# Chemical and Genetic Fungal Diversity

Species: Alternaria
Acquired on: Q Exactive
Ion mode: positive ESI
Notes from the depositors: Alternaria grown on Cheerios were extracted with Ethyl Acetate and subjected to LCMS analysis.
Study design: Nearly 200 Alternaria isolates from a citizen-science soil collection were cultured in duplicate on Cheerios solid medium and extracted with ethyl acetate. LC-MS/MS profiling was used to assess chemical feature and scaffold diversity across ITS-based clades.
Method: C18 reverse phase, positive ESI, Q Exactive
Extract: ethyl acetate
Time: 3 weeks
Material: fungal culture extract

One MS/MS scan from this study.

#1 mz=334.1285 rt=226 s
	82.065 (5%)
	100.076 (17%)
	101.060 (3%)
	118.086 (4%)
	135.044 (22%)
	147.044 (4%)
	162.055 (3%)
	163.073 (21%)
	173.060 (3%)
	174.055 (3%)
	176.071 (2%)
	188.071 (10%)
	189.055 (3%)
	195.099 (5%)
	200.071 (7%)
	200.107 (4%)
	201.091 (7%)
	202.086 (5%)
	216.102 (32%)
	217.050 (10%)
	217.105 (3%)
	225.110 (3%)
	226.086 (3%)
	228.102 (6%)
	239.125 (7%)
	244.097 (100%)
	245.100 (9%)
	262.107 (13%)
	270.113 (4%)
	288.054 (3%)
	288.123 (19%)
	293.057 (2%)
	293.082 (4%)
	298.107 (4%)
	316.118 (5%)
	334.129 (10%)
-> Composition C17H20NO6+; not identified further. Confidence 1.00.
Assigned peaks: 334.129: precursor; 316.118: C17H18NO5+; 298.107: C17H16NO4+; 288.123: C16H18NO4+; 270.113: C16H16NO3+; 262.107: C14H16NO4+; 244.097: C14H14NO3+; 228.102: C14H14NO2+; 217.050: C12H9O4+; 216.102: C13H14NO2+; 202.086: C12H12NO2+; 201.091: C13H13O2+; 200.107: C13H14NO+; 200.071: C12H10NO2+; 188.071: C11H10NO2+; 135.044: C8H7O2+; 118.086: C5H12NO2+; 100.076: C5H10NO+; 82.065: C5H8N+
